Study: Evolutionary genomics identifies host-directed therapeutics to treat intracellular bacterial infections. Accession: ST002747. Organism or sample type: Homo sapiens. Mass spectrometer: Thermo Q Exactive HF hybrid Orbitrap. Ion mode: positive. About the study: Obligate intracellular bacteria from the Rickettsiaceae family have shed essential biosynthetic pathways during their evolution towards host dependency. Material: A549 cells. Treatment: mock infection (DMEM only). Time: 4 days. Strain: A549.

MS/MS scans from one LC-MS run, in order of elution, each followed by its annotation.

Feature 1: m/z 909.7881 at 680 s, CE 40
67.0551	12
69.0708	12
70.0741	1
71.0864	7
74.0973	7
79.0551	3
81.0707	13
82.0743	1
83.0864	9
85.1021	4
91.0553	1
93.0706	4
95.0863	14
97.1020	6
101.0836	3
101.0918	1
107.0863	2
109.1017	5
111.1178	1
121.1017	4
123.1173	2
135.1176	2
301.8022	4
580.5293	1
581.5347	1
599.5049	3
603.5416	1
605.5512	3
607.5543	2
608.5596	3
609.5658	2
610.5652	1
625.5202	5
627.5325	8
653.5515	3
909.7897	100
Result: Ion C57H106NaO6+, likely [M+Na]+ of C57H106O6; structure open. Class: Glycerolipids.
Annotated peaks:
- 67.0551: C5H7+
- 69.0708: C5H9+
- 71.0864: C5H11+
- 79.0551: C6H7+
- 81.0707: C6H9+
- 83.0864: C6H11+
- 85.1021: C6H13+
- 91.0553: C7H7+
- 93.0706: C7H9+
- 95.0863: C7H11+
- 97.1020: C7H13+
- 107.0863: C8H11+
- 109.1017: C8H13+
- 111.1178: C8H15+
- 121.1017: C9H13+
- 123.1173: C9H15+
- 135.1176: C10H15+
- 581.5347: C40H69O2+
- 605.5512: C37H74NaO4+
- 609.5658: C42H73O2+
- 625.5202: C39H70NaO4+
- 653.5515: C41H74NaO4+
- 909.7897: C57H106NaO6+ (precursor)

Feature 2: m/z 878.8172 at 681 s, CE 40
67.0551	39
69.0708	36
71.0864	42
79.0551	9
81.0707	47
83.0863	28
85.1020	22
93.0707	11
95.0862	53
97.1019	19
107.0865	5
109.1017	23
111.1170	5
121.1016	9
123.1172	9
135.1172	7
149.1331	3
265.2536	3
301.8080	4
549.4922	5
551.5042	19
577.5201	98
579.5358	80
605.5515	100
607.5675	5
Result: triacylglycerol; TG 52:1; C55H104O6; [M+NH4]+.
Annotated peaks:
- 67.0551: C5H7+
- 69.0708: C5H9+
- 71.0864: C5H11+
- 79.0551: C6H7+
- 81.0707: C6H9+
- 83.0863: C6H11+
- 85.1020: C6H13+
- 93.0707: C7H9+
- 95.0862: C7H11+
- 97.1019: C7H13+
- 107.0865: C8H11+
- 109.1017: C8H13+
- 111.1170: C8H15+
- 121.1016: C9H13+
- 123.1172: C9H15+
- 135.1172: C10H15+
- 549.4922: C35H65O4+
- 607.5675: C39H75O4+

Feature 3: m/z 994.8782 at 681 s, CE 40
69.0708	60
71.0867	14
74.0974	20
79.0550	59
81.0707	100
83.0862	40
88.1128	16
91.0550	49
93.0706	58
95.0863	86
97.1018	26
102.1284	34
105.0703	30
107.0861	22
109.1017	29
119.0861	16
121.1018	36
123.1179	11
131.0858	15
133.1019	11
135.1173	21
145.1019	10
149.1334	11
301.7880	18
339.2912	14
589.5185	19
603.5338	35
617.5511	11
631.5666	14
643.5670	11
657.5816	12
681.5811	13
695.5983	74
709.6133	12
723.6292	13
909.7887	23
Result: Precursor ion composition C64H116NO6+; no structure assigned.
Annotated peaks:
- 69.0708: C5H9+
- 71.0867: C5H11+
- 74.0974: C4H12N+
- 79.0550: C6H7+
- 81.0707: C6H9+
- 83.0862: C6H11+
- 88.1128: C5H14N+
- 91.0550: C7H7+
- 93.0706: C7H9+
- 95.0863: C7H11+
- 97.1018: C7H13+
- 102.1284: C6H16N+
- 105.0703: C8H9+
- 107.0861: C8H11+
- 109.1017: C8H13+
- 119.0861: C9H11+
- 121.1018: C9H13+
- 123.1179: C9H15+
- 131.0858: C10H11+
- 133.1019: C10H13+
- 135.1173: C10H15+
- 145.1019: C11H13+
- 149.1334: C11H17+
- 339.2912: C21H39O3+

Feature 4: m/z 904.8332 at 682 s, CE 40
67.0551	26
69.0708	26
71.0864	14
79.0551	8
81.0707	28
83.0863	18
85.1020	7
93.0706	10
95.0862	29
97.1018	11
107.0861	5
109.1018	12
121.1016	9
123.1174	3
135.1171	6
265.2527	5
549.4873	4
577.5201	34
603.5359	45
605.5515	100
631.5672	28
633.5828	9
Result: Lipid: TG 54:2 (C57H106O6, [M+NH4]+).
Annotated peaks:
- 67.0551: C5H7+
- 69.0708: C5H9+
- 71.0864: C5H11+
- 79.0551: C6H7+
- 81.0707: C6H9+
- 83.0863: C6H11+
- 85.1020: C6H13+
- 93.0706: C7H9+
- 95.0862: C7H11+
- 97.1018: C7H13+
- 107.0861: C8H11+
- 109.1018: C8H13+
- 121.1016: C9H13+
- 135.1171: C10H15+

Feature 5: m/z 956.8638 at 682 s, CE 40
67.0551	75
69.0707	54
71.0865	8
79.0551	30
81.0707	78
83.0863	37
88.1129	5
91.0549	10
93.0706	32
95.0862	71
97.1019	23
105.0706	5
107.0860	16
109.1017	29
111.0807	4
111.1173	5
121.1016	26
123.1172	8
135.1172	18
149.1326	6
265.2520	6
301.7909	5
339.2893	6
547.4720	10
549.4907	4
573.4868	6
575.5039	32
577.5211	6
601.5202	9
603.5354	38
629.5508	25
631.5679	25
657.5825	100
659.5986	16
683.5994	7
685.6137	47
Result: [M+NH4]+ of TG 58:4, C61H110O6 (rule-based lipid annotation).
Annotated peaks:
- 67.0551: C5H7+
- 69.0707: C5H9+
- 71.0865: C5H11+
- 79.0551: C6H7+
- 81.0707: C6H9+
- 83.0863: C6H11+
- 88.1129: C5H14N+
- 91.0549: C7H7+
- 93.0706: C7H9+
- 95.0862: C7H11+
- 97.1019: C7H13+
- 105.0706: C8H9+
- 107.0860: C8H11+
- 109.1017: C8H13+
- 111.0807: C7H11O+
- 111.1173: C8H15+
- 121.1016: C9H13+
- 123.1172: C9H15+
- 135.1172: C10H15+
- 149.1326: C11H17+
- 549.4907: C35H65O4+
- 577.5211: C37H69O4+
- 631.5679: C41H75O4+
- 683.5994: C45H79O4+

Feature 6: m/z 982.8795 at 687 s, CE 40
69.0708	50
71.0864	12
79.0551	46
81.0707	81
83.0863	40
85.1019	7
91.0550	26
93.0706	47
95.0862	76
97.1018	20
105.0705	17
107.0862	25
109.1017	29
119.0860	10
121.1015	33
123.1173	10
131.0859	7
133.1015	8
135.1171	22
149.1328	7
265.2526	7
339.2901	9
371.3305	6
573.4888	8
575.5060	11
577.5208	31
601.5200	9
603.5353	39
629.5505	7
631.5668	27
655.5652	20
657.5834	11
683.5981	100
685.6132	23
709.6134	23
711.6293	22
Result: [M+NH4]+ of TG 60:5, C63H112O6 (rule-based lipid annotation).
Annotated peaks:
- 69.0708: C5H9+
- 71.0864: C5H11+
- 79.0551: C6H7+
- 81.0707: C6H9+
- 83.0863: C6H11+
- 85.1019: C6H13+
- 91.0550: C7H7+
- 93.0706: C7H9+
- 95.0862: C7H11+
- 97.1018: C7H13+
- 105.0705: C8H9+
- 107.0862: C8H11+
- 109.1017: C8H13+
- 119.0860: C9H11+
- 121.1015: C9H13+
- 123.1173: C9H15+
- 131.0859: C10H11+
- 133.1015: C10H13+
- 135.1171: C10H15+
- 149.1328: C11H17+
- 575.5060: C37H67O4+
- 577.5208: C37H69O4+
- 657.5834: C43H77O4+

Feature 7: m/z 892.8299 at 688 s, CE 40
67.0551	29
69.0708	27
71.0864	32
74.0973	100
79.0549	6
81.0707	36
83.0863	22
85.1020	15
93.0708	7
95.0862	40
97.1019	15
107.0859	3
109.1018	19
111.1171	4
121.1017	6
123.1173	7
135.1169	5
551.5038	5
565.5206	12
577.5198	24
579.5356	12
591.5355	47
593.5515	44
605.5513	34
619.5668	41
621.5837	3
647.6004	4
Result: Ion formula C56H110NO6+; adduct and structure open. Class: Glycerolipids.
Annotated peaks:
- 67.0551: C5H7+
- 69.0708: C5H9+
- 71.0864: C5H11+
- 79.0549: C6H7+
- 81.0707: C6H9+
- 83.0863: C6H11+
- 85.1020: C6H13+
- 93.0708: C7H9+
- 95.0862: C7H11+
- 97.1019: C7H13+
- 109.1018: C8H13+
- 121.1017: C9H13+
- 123.1173: C9H15+
- 135.1169: C10H15+
- 565.5206: C36H69O4+

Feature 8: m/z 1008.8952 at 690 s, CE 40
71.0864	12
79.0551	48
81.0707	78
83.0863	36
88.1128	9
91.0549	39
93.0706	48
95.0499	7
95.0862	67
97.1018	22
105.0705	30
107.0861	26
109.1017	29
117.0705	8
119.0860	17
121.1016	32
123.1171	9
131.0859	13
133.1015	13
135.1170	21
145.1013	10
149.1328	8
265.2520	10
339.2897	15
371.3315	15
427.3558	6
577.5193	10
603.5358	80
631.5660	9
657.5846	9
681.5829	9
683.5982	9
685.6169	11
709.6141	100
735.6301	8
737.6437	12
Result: Lipid: TG 62:6 (C65H114O6, [M+NH4]+).
Annotated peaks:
- 71.0864: C5H11+
- 79.0551: C6H7+
- 81.0707: C6H9+
- 83.0863: C6H11+
- 88.1128: C5H14N+
- 91.0549: C7H7+
- 93.0706: C7H9+
- 95.0499: C6H7O+
- 95.0862: C7H11+
- 97.1018: C7H13+
- 105.0705: C8H9+
- 107.0861: C8H11+
- 109.1017: C8H13+
- 117.0705: C9H9+
- 119.0860: C9H11+
- 121.1016: C9H13+
- 123.1171: C9H15+
- 131.0859: C10H11+
- 133.1015: C10H13+
- 135.1170: C10H15+
- 145.1013: C11H13+
- 149.1328: C11H17+
- 657.5846: C43H77O4+
- 685.6169: C45H81O4+
